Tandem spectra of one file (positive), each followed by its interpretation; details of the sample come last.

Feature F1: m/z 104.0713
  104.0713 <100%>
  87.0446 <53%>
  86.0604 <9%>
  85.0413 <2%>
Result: Composition C4H10NO2+; not identified further. Retention 0.3 min.
Annotated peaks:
86.0604 C4H8NO+ (H2O lost)
87.0446 C4H7O2+ (NH3 lost)
104.0713 C4H10NO2+ precursor
Candidates, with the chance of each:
gamma-Butyrolactone, O=C1CCCO1 as [M+NH4]+, p=0.14
gamma-Aminobutyric acid, NCCCC(=O)O as [M+H]+, p=0.10
HBA, CC(O)CC(N)=O as [M+H]+, p=0.08
other, p=0.68

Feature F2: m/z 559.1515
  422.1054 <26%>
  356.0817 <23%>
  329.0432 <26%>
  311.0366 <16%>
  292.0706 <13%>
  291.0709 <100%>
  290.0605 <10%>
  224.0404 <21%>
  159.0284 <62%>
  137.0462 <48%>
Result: Composition C20H24N8NaO10+; not identified further. Retention 1.1 min.
Annotated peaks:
137.0462 C5H5N4O+

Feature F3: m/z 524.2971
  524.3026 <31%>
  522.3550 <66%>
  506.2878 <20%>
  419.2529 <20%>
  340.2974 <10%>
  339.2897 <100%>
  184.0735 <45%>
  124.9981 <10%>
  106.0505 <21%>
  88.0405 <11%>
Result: Ion C24H47NO9P+, likely [M+H]+ of C24H46NO9P; structure open. Retention 4.8 min.
Annotated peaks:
106.0505 C3H8NO3+
184.0735 C5H15NO4P+
339.2897 C21H39O3+
419.2529 C21H40O6P+
506.2878 C24H45NO8P+ (H2O lost)
524.3026 C24H47NO9P+ precursor

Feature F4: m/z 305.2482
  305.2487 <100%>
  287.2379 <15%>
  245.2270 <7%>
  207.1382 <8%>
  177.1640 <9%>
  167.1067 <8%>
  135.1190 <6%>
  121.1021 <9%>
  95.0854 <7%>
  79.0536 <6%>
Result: Composition C20H33O2+; not identified further. Retention 7.0 min.
Annotated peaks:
79.0536 C6H7+
95.0854 C7H11+
167.1067 C10H15O2+
177.1640 C13H21+
207.1382 C13H19O2+ (C7H14 lost)
245.2270 C18H29+ (C2H4O2 lost)
287.2379 C20H31O+ (H2O lost)
305.2487 C20H33O2+ precursor

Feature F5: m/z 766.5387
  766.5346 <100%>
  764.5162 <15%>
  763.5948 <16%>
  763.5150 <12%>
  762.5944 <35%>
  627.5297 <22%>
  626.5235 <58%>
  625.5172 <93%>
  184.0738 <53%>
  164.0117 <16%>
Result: Composition C43H77NO8P+; not identified further. Retention 11.4 min.
Annotated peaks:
625.5172 C41H69O4+
626.5235 C37H73NO4P+
766.5346 C43H77NO8P+ precursor

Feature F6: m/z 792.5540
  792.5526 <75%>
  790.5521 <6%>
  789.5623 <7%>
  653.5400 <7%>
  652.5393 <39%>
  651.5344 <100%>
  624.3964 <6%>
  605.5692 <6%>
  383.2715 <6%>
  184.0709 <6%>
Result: Composition C45H79NO8P+; not identified further. Retention 12.3 min.
Annotated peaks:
624.3964 C34H59NO7P+
651.5344 C43H71O4+
792.5526 C45H79NO8P+ precursor

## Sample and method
Species: Mus musculus
Instrument: maXis
This injection: health: autism spectrum disorder model
Study: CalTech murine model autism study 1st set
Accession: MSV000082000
